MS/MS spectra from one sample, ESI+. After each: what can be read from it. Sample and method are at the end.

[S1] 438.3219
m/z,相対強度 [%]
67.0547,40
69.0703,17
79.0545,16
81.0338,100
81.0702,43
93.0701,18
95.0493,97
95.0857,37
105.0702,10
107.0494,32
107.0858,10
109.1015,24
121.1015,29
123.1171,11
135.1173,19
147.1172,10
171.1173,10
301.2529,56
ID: Composition C25H44NO5+; not identified further.
Assigned peaks: 67.0547: C5H7+; 69.0703: C5H9+; 79.0545: C6H7+; 81.0338: C5H5O+; 81.0702: C6H9+; 93.0701: C7H9+; 95.0493: C6H7O+; 95.0857: C7H11+; 105.0702: C8H9+; 107.0494: C7H7O+; 107.0858: C8H11+; 109.1015: C8H13+; 121.1015: C9H13+; 123.1171: C9H15+; 135.1173: C10H15+; 147.1172: C11H15+; 171.1173: C13H15+; 301.2529: C21H33O+

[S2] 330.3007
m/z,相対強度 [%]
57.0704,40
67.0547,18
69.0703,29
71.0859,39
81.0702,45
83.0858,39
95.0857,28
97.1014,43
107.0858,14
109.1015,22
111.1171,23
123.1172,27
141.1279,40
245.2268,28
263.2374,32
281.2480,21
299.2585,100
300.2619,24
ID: Composition C19H40NO3+; not identified further.
Assigned peaks: 57.0704: C4H9+; 67.0547: C5H7+; 69.0703: C5H9+; 71.0859: C5H11+; 81.0702: C6H9+; 83.0858: C6H11+; 95.0857: C7H11+; 97.1014: C7H13+; 107.0858: C8H11+; 109.1015: C8H13+; 111.1171: C8H15+; 123.1172: C9H15+; 141.1279: C9H17O+; 245.2268: C18H29+ (CH11NO3 lost); 263.2374: C18H31O+ (CH9NO2 lost); 281.2480: C18H33O2+ (CH7NO lost); 299.2585: C18H35O3+ (CH5N lost)

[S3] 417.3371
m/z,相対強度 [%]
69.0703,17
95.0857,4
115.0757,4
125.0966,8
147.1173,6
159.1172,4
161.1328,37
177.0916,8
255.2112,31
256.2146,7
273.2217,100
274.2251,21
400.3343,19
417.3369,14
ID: C27H44O3, [M+H]+: Tigogenin or an isomer (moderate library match). CC1CCC2(OC1)OC1CC3C4CCC5CC(O)CCC5(C)C4CCC3(C)C1C2C. Class: Lipids and lipid-like molecules / Prenol lipids.
Assigned peaks: 69.0703: C5H9+; 95.0857: C7H11+; 115.0757: C6H11O2+; 125.0966: C8H13O+; 147.1173: C11H15+; 159.1172: C12H15+; 161.1328: C12H17+; 255.2112: C19H27+; 273.2217: C19H29O+; 417.3369: precursor

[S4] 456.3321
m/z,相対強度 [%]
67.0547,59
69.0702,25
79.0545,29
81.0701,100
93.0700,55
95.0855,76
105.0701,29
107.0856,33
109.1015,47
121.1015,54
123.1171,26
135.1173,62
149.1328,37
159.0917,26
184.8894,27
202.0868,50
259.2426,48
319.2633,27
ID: Composition C25H46NO6+; not identified further.
Assigned peaks: 67.0547: C5H7+; 69.0702: C5H9+; 79.0545: C6H7+; 81.0701: C6H9+; 93.0700: C7H9+; 95.0855: C7H11+; 105.0701: C8H9+; 107.0856: C8H11+; 109.1015: C8H13+; 121.1015: C9H13+; 123.1171: C9H15+; 135.1173: C10H15+; 149.1328: C11H17+; 202.0868: C12H12NO2+; 259.2426: C19H31+; 319.2633: C21H35O2+

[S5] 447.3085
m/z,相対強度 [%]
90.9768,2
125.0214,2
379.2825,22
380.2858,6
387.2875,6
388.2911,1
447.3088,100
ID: C25H44NaO5+; most likely C25H44O5 as [M+Na]+. No structure assigned. This ion alone may not settle the call.
Assigned peaks: 125.0214: C4H6NaO3+; 379.2825: C21H40NaO4+ (C4H4O lost); 387.2875: C23H40NaO3+ (C2H4O2 lost); 447.3088: precursor

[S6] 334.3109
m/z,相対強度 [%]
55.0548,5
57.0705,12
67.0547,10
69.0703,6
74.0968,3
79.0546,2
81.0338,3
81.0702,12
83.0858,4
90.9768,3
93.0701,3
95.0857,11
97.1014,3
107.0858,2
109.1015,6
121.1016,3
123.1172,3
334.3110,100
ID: Composition C22H40NO+; not identified further. Likely class: Fatty Acyls.
Assigned peaks: 55.0548: C4H7+; 57.0705: C4H9+; 67.0547: C5H7+; 69.0703: C5H9+; 74.0968: C4H12N+; 79.0546: C6H7+; 81.0338: C5H5O+; 81.0702: C6H9+; 83.0858: C6H11+; 93.0701: C7H9+; 95.0857: C7H11+; 97.1014: C7H13+; 107.0858: C8H11+; 109.1015: C8H13+; 121.1016: C9H13+; 123.1172: C9H15+; 334.3110: precursor

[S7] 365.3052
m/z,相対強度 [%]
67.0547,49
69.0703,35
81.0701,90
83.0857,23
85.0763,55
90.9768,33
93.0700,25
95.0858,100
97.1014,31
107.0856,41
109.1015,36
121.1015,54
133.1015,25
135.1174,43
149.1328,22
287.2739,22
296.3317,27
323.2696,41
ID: Composition C23H41O3+; not identified further.
Assigned peaks: 67.0547: C5H7+; 69.0703: C5H9+; 81.0701: C6H9+; 83.0857: C6H11+; 93.0700: C7H9+; 95.0858: C7H11+; 97.1014: C7H13+; 107.0856: C8H11+; 109.1015: C8H13+; 121.1015: C9H13+; 133.1015: C10H13+; 135.1174: C10H15+; 149.1328: C11H17+; 287.2739: C21H35+ (C2H6O3 lost)

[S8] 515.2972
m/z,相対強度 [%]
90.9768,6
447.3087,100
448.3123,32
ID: Unknown.

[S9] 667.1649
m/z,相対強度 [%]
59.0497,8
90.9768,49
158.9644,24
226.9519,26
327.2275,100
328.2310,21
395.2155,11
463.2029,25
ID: Not annotated.

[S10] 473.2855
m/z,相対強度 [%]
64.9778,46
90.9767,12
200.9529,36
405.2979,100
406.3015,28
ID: No annotation.

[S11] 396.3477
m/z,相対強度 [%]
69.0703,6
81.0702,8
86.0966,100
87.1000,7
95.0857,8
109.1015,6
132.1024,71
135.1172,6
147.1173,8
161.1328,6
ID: [M+H]+ of FA 18:1 amide of leucine, C24H45NO3; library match, given at the level the spectrum supports. (N-acyl amide).
Assigned peaks: 81.0702: C6H9+; 86.0966: C5H12N+; 95.0857: C7H11+; 109.1015: C8H13+; 132.1024: C6H14NO2+; 135.1172: C10H15+

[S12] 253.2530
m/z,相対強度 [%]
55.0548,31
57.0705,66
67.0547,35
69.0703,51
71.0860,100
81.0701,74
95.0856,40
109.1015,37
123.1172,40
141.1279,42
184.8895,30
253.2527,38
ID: Composition C17H33O+; not identified further. Likely class: Fatty Acyls.
Assigned peaks: 55.0548: C4H7+; 57.0705: C4H9+; 67.0547: C5H7+; 69.0703: C5H9+; 71.0860: C5H11+; 81.0701: C6H9+; 95.0856: C7H11+; 109.1015: C8H13+; 123.1172: C9H15+; 141.1279: C9H17O+; 253.2527: precursor

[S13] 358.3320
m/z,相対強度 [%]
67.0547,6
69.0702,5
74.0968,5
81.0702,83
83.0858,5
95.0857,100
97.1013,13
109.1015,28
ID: Composition C21H44NO3+; not identified further.
Assigned peaks: 67.0547: C5H7+; 69.0702: C5H9+; 74.0968: C4H12N+; 81.0702: C6H9+; 83.0858: C6H11+; 95.0857: C7H11+; 97.1013: C7H13+; 109.1015: C8H13+

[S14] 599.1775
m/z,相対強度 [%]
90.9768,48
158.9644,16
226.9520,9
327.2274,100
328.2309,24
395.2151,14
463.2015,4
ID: Unassigned.

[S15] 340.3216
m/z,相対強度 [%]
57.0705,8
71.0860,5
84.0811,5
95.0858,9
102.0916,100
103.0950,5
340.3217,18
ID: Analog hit: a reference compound | CCCCCCCCCCCCCCCC(=O)NCC(C)O | [M+H]+ | delta +26.0157 | +C2H2. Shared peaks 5, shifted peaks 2. Formula C21H41NO2, [M+H]+. Likely change: C2H2 more (two carbons and a double bond). The link is tentative.
Assigned peaks: 95.0858: C7H11+; 102.0916: C5H12NO+; 340.3217: precursor

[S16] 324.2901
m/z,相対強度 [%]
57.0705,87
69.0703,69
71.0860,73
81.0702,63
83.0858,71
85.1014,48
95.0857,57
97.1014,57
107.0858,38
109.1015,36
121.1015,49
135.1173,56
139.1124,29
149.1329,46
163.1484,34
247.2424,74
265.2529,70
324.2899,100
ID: Composition C20H38NO2+; not identified further.
Assigned peaks: 57.0705: C4H9+; 69.0703: C5H9+; 71.0860: C5H11+; 81.0702: C6H9+; 83.0858: C6H11+; 85.1014: C6H13+; 95.0857: C7H11+; 97.1014: C7H13+; 107.0858: C8H11+; 109.1015: C8H13+; 121.1015: C9H13+; 135.1173: C10H15+; 139.1124: C9H15O+; 149.1329: C11H17+; 163.1484: C12H19+; 247.2424: C18H31+ (C2H7NO2 lost); 265.2529: C18H33O+ (C2H5NO lost); 324.2899: precursor

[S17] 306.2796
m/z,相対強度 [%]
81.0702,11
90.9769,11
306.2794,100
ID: Composition C20H36NO+; not identified further. This ion alone may not settle the call.
Assigned peaks: 81.0702: C6H9+; 306.2794: precursor

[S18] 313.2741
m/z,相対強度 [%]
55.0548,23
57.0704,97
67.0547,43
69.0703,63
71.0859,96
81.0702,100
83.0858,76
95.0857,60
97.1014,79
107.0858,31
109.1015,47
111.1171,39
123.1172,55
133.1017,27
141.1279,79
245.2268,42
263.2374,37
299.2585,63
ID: Composition C19H37O3+; not identified further. Likely class: Fatty Acyls.
Assigned peaks: 55.0548: C4H7+; 57.0704: C4H9+; 67.0547: C5H7+; 69.0703: C5H9+; 71.0859: C5H11+; 81.0702: C6H9+; 83.0858: C6H11+; 95.0857: C7H11+; 97.1014: C7H13+; 107.0858: C8H11+; 109.1015: C8H13+; 111.1171: C8H15+; 123.1172: C9H15+; 133.1017: C10H13+; 141.1279: C9H17O+; 245.2268: C18H29+ (CH8O3 lost); 263.2374: C18H31O+ (CH6O2 lost); 299.2585: C18H35O3+ (CH2 lost)

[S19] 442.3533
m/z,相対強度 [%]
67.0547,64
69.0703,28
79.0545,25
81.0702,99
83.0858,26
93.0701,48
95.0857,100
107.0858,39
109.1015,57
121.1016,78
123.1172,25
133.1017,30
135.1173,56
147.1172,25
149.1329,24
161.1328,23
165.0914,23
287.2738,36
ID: Composition C25H48NO5+; not identified further.
Assigned peaks: 67.0547: C5H7+; 69.0703: C5H9+; 79.0545: C6H7+; 81.0702: C6H9+; 83.0858: C6H11+; 93.0701: C7H9+; 95.0857: C7H11+; 107.0858: C8H11+; 109.1015: C8H13+; 121.1016: C9H13+; 123.1172: C9H15+; 133.1017: C10H13+; 135.1173: C10H15+; 147.1172: C11H15+; 149.1329: C11H17+; 161.1328: C12H17+; 165.0914: C10H13O2+

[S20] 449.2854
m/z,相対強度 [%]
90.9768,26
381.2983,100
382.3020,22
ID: Not annotated.
